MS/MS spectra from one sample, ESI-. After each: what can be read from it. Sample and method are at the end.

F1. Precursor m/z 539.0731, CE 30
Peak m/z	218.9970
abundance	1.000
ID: Unassigned.

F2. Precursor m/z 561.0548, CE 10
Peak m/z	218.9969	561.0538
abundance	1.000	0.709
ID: Not annotated.

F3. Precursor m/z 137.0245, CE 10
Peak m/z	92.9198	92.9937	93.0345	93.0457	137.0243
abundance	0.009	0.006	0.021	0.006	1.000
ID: Likely formula C7H6O3 ([M-H]-, ion C7H5O3-).
Structure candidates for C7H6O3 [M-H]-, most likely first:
- 0.32 3-hydroxybenzoic acid, O=C(O)c1cccc(O)c1
- 0.09 Salicylic acid, O=C(O)c1ccccc1O
- 0.05 7-oxabicyclo[2.2.1]hepta-2,5-diene-2-carboxylic acid, O=C(O)C1=CC2C=CC1O2
- 0.54 other
Peak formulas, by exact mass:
- 137.0243 precursor
- 93.0345 C6H5O- (loss of CO2)

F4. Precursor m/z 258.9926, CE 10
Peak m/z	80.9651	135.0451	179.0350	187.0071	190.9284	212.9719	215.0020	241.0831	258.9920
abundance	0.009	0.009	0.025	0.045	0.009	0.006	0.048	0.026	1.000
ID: Likely formula C9H8O7S ([M-H]-, ion C9H7O7S-).
Structure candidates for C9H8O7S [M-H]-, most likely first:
- 0.18 O=C(O)C(=O)Cc1ccc(O)c(S(=O)(=O)O)c1 (in silico)
- 0.17 2-oxo-3-[4-(sulfooxy)phenyl]propanoic acid, O=C(O)C(=O)Cc1ccc(OS(=O)(=O)O)cc1
- 0.65 other
Peak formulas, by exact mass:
- 258.9920 precursor
- 215.0020 C8H7O5S- (loss of CO2)
- 187.0071 C7H7O4S- (loss of C2O3)
- 179.0350 C9H7O4- (loss of SO3)
- 135.0451 C8H7O2-
- 80.9651 HO3S-

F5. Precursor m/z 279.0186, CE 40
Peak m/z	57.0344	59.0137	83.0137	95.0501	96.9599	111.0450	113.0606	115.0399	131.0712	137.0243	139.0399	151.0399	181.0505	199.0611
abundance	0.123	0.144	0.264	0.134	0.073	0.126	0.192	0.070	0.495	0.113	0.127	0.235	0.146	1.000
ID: Likely formula C9H12O8S ([M-H]-, ion C9H11O8S-). Class: Organic sulfuric acids and derivatives.
Peak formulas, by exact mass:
- 199.0611 C9H11O5- (loss of SO3)
- 181.0505 C9H9O4- (loss of H2O4S)
- 151.0399 C8H7O3-
- 139.0399 C7H7O3-
- 137.0243 C7H5O3-
- 131.0712 C6H11O3-
- 115.0399 C5H7O3-
- 113.0606 C6H9O2-
- 111.0450 C6H7O2-
- 96.9599 HO4S-
- 95.0501 C6H7O-
- 83.0137 C4H3O2-
- 59.0137 C2H3O2-
- 57.0344 C3H5O-

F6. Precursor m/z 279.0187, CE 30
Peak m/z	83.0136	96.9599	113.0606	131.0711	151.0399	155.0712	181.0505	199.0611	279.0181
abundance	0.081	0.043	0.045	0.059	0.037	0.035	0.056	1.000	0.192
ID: Likely formula C9H12O8S ([M-H]-, ion C9H11O8S-). Class: Organic sulfuric acids and derivatives.
Peak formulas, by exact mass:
- 279.0181 precursor
- 199.0611 C9H11O5- (loss of SO3)
- 181.0505 C9H9O4- (loss of H2O4S)
- 131.0711 C6H11O3-
- 113.0606 C6H9O2-
- 96.9599 HO4S-
- 83.0136 C4H3O2-

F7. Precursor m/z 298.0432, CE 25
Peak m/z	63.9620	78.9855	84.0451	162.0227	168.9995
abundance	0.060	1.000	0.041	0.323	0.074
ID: Likely formula C9H17NO6S2 ([M-H]-, ion C9H16NO6S2-).
Structure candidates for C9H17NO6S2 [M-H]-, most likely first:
- 0.13 CC(=O)NC(CSCCC(O)S(C)(=O)=O)C(=O)O (in silico)
- 0.87 other
Peak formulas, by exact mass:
- 168.9995 C4H9O3S2-
- 162.0227 C5H8NO3S-
- 84.0451 C4H6NO-
- 78.9855 CH3O2S-

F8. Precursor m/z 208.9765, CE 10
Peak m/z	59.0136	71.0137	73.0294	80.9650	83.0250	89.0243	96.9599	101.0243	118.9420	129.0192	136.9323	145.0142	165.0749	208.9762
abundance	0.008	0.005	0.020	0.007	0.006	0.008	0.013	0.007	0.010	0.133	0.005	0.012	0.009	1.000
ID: Likely formula C5H6O7S ([M-H]-, ion C5H5O7S-).
Peak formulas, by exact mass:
- 208.9762 precursor
- 145.0142 C5H5O5- (loss of O2S)
- 129.0192 C5H5O4- (loss of SO3)
- 101.0243 C4H5O3-
- 96.9599 HO4S-
- 89.0243 C3H5O3-
- 80.9650 HO3S-
- 73.0294 C3H5O2-
- 71.0137 C3H3O2-
- 59.0136 C2H3O2-

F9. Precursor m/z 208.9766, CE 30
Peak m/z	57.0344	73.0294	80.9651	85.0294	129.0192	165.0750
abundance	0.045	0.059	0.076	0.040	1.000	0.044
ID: Likely formula C5H6O7S ([M-H]-, ion C5H5O7S-).
Peak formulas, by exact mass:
- 129.0192 C5H5O4- (loss of SO3)
- 80.9651 HO3S-
- 73.0294 C3H5O2-
- 57.0344 C3H5O-

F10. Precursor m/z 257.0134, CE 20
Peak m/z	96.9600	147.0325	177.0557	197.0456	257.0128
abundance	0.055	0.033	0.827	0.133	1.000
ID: Likely formula C10H10O6S ([M-H]-, ion C10H9O6S-).
Peak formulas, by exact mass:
- 257.0128 precursor
- 197.0456 C9H9O5- (loss of COS)
- 177.0557 C10H9O3- (loss of SO3)
- 96.9600 HO4S-

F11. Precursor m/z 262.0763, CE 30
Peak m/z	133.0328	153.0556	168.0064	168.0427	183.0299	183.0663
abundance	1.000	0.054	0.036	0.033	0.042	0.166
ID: Likely formula C10H17NO5S ([M-H]-, ion C10H16NO5S-). Class: Carboxylic acids and derivatives.
Structure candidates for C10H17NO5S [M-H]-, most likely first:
- 0.39 5-(2-acetamido-2-carboxyethyl)sulfanylpentanoic acid, CC(=O)NC(CSCCCCC(=O)O)C(=O)O
- 0.04 4-[(2R)-2-acetamido-2-carboxyethyl]sulfanylpentanoic acid, CC(=O)NC(CSC(C)CCC(=O)O)C(=O)O
- 0.57 other
Peak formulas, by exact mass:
- 183.0663 C9H11O4- (loss of CH5NOS)
- 183.0299 C8H7O5- (loss of C2H9NS)
- 153.0556 C8H9O3-
- 133.0328 C5H9O2S-

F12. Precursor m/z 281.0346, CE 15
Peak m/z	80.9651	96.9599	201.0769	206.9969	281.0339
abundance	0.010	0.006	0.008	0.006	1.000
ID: Composition C9H13O8S-; not identified further.
Peak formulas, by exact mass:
- 281.0339 precursor
- 206.9969 C6H7O6S- (loss of C3H6O2)
- 201.0769 C9H13O5- (loss of SO3)
- 96.9599 HO4S-
- 80.9651 HO3S-

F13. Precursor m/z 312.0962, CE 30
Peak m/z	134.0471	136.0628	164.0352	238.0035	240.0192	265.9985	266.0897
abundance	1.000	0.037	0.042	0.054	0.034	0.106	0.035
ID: Composition C11H14N5O6-; not identified further.
Peak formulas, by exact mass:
- 164.0352 C8H6NO3-

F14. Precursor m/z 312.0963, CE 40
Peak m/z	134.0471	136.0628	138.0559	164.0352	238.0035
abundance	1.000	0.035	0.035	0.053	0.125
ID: Composition C11H14N5O6-; not identified further.
Peak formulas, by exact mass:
- 164.0352 C8H6NO3-

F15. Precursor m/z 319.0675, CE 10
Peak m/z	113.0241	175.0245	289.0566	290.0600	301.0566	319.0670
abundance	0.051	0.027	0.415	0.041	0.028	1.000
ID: Formula C12H16O10 ([M-H]-), rings plus double bonds: 5. No structure assigned.
Peak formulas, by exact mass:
- 319.0670 precursor
- 301.0566 C12H13O9- (loss of H2O)
- 289.0566 C11H13O9- (loss of CH2O)
- 175.0245 C6H7O6-
- 113.0241 C5H5O3-

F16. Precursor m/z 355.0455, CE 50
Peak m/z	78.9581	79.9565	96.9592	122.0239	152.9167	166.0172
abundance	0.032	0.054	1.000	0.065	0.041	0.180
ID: Not annotated.

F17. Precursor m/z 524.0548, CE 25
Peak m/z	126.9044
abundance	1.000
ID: Not annotated.

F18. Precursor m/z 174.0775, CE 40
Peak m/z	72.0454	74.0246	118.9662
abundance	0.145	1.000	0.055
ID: Likely formula C7H13NO4 ([M-H]-, ion C7H12NO4-). Class: Carboxylic acids and derivatives.
Structure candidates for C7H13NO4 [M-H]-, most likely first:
- 0.17 Hydroxyvalerylglycine, O=C(O)CNC(=O)CCCCO
- 0.83 other
Peak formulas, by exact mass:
- 74.0246 C2H4NO2-
- 72.0454 C3H6NO-

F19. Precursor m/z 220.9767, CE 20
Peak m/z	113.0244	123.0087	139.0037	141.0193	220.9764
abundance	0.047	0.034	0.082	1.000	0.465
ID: Likely formula C6H6O7S ([M-H]-, ion C6H5O7S-).
Structure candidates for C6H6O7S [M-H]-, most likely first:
- 0.06 O=S(=O)(O)Oc1cc(O)c(O)c(O)c1 (in silico)
- 0.06 O=S(=O)(O)Oc1ccc(O)c(O)c1O (in silico)
- 0.88 other
Peak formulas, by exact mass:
- 220.9764 precursor
- 141.0193 C6H5O4- (loss of SO3)
- 113.0244 C5H5O3-

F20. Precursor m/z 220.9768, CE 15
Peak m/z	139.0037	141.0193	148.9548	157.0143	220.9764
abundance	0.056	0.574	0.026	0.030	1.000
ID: Likely formula C6H6O7S ([M-H]-, ion C6H5O7S-). Class: Organic sulfuric acids and derivatives.
Structure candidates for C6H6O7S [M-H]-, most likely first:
- 0.06 O=S(=O)(O)Oc1cc(O)c(O)c(O)c1 (in silico)
- 0.06 O=S(=O)(O)Oc1ccc(O)c(O)c1O (in silico)
- 0.88 other
Peak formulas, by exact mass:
- 220.9764 precursor
- 157.0143 C6H5O5- (loss of O2S)
- 148.9548 C3HO5S- (loss of C3H4O2)
- 141.0193 C6H5O4- (loss of SO3)

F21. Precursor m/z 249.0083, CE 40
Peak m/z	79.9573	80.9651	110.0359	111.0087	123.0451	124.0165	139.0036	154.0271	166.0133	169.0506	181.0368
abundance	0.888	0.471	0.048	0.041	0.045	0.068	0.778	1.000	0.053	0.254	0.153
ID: Likely formula C8H10O7S ([M-H]-, ion C8H9O7S-). Class: Organic sulfuric acids and derivatives.
Peak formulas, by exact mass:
- 169.0506 C8H9O4- (loss of SO3)
- 154.0271 C7H6O4-•
- 123.0451 C7H7O2-
- 111.0087 C5H3O3-
- 80.9651 HO3S-

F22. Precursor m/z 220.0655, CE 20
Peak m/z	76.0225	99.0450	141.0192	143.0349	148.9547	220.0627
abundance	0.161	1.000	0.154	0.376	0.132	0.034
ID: Likely formula C8H15NO4S ([M-H]-, ion C8H14NO4S-).
Peak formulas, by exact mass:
- 220.0627 precursor
- 143.0349 C6H7O4- (loss of C2H7NS)
- 141.0192 C6H5O4- (loss of C2H9NS)
- 99.0450 C5H7O2-
- 76.0225 C2H6NS-

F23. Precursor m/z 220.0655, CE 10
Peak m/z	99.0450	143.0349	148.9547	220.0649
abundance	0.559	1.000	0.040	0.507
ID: Likely formula C8H15NO4S ([M-H]-, ion C8H14NO4S-).
Peak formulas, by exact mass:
- 220.0649 precursor
- 143.0349 C6H7O4- (loss of C2H7NS)
- 99.0450 C5H7O2-

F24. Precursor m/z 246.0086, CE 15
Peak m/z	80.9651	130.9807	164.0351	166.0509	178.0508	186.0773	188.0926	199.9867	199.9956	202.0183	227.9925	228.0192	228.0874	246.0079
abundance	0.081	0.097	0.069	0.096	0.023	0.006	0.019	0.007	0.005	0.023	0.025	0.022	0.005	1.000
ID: Ion formula probably C8H8NO6S-.
Peak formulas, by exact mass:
- 246.0079 precursor
- 202.0183 C7H8NO4S- (loss of CO2)
- 166.0509 C8H8NO3- (loss of SO3)
- 164.0351 C8H6NO3- (loss of H2O3S)
- 130.9807 C4H3O3S-
- 80.9651 HO3S-

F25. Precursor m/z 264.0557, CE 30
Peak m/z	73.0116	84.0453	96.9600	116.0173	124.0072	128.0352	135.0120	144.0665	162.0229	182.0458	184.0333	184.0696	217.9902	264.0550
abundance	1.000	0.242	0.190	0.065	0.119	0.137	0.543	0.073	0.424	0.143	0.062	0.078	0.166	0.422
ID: Likely formula C9H15NO6S ([M-H]-, ion C9H14NO6S-). Class: Carboxylic acids and derivatives.
Peak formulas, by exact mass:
- 264.0550 precursor
- 217.9902 C7H6O6S-•
- 182.0458 C8H8NO4- (loss of CH6O2S)
- 162.0229 C5H8NO3S-
- 144.0665 C6H10NO3-
- 135.0120 C4H7O3S-
- 128.0352 C5H6NO3-
- 124.0072 C2H6NO3S-
- 116.0173 C4H6NOS-
- 96.9600 HO4S-
- 84.0453 C4H6NO-
- 73.0116 C3H5S-

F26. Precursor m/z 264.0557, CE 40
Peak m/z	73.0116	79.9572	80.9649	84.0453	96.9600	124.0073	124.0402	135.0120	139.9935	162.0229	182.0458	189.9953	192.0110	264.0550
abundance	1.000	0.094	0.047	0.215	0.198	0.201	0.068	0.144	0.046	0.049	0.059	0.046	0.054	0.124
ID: Likely formula C9H15NO6S ([M-H]-, ion C9H14NO6S-). Class: Carboxylic acids and derivatives.
Peak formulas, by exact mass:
- 264.0550 precursor
- 192.0110 C9H6NO2S- (loss of H8O4)
- 182.0458 C8H8NO4- (loss of CH6O2S)
- 162.0229 C5H8NO3S-
- 135.0120 C4H7O3S-
- 124.0402 C6H6NO2-
- 124.0073 C2H6NO3S-
- 96.9600 HO4S-
- 84.0453 C4H6NO-
- 80.9649 HO3S-
- 73.0116 C3H5S-

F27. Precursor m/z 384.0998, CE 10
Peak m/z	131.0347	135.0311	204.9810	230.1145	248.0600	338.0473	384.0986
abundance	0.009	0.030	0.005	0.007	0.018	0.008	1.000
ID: Composition C14H18N5O6S-; not identified further. Class: 5'-deoxyribonucleosides.
Peak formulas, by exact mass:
- 384.0986 precursor
- 338.0473 C13H12N3O6S- (loss of CH6N2)
- 204.9810 C6H5O6S-
- 131.0347 C5H7O4-

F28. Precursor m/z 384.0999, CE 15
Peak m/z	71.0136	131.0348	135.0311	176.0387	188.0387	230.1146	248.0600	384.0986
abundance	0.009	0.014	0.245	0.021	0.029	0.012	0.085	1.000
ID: Composition C14H18N5O6S-; not identified further. Class: 5'-deoxyribonucleosides.
Peak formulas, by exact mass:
- 384.0986 precursor
- 188.0387 C7H10NO3S-
- 176.0387 C6H10NO3S-
- 131.0348 C5H7O4-

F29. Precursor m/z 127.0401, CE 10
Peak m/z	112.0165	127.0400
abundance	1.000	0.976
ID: Composition C6H7O3-; not identified further.
Peak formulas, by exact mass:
- 127.0400 precursor
- 112.0165 C5H4O3-•

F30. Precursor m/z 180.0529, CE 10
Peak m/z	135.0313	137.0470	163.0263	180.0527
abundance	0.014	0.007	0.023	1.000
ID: Likely formula C6H7N5O2 ([M-H]-, ion C6H6N5O2-). Class: Imidazopyrimidines.
Structure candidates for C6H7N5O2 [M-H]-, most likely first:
- 0.22 2-imino-7-methyl-3H-purine-6,8-diol, Cn1c(=O)[nH]c2[nH]c(N)nc(=O)c21
- 0.19 2-amino-9-methyl-1,7-dihydropurine-6,8-dione, Cn1c(=O)[nH]c2c(=O)[nH]c(N)nc21
- 0.08 2-amino-3-methyl-7,9-dihydropurine-6,8-dione, Cn1c(N)nc(=O)c2[nH]c(=O)[nH]c21
- 0.08 Cn1c(=O)[nH]c2c(N)[nH]c(=O)nc21
- 0.04 2-amino-4a,5,7,8-tetrahydropteridine-4,6-dione, NC1=NC(=O)C2NC(=O)CNC2=N1
- 0.39 other
Peak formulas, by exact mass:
- 180.0527 precursor
- 137.0470 C5H5N4O- (loss of HNCO)
- 135.0313 C5H3N4O- (loss of CH3NO)

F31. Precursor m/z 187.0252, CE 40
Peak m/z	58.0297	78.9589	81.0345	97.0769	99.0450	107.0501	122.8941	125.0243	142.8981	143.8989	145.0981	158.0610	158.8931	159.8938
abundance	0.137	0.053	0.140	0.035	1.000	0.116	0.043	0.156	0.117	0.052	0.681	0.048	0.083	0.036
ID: Likely formula C7H8O6 ([M-H]-, ion C7H7O6-).
Structure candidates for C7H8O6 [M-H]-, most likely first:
- 0.07 but-2-ene-1,2,3-tricarboxylic acid, CC(C(=O)O)=C(CC(=O)O)C(=O)O
- 0.06 Homoaconitic acid, O=C(O)C=C(CCC(=O)O)C(=O)O
- 0.87 other
Peak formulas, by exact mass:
- 125.0243 C6H5O3- (loss of CH2O3)
- 99.0450 C5H7O2- (loss of C2O4)
- 81.0345 C5H5O-

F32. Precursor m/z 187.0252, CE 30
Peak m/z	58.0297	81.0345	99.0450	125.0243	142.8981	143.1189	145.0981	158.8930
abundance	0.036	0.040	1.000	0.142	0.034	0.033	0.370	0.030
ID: Likely formula C7H8O6 ([M-H]-, ion C7H7O6-).
Structure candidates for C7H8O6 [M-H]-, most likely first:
- 0.07 but-2-ene-1,2,3-tricarboxylic acid, CC(C(=O)O)=C(CC(=O)O)C(=O)O
- 0.06 Homoaconitic acid, O=C(O)C=C(CCC(=O)O)C(=O)O
- 0.87 other
Peak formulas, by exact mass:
- 125.0243 C6H5O3- (loss of CH2O3)
- 99.0450 C5H7O2- (loss of C2O4)
- 81.0345 C5H5O-

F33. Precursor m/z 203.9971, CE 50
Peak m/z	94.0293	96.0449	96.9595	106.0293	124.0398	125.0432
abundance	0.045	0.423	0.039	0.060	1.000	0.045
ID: Likely formula C6H7NO5S ([M-H]-, ion C6H6NO5S-).
Peak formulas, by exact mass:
- 124.0398 C6H6NO2- (loss of SO3)
- 106.0293 C6H4NO- (loss of H2O4S)
- 96.0449 C5H6NO-
- 94.0293 C5H4NO-

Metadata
Study organism: Homo sapiens
Dataset: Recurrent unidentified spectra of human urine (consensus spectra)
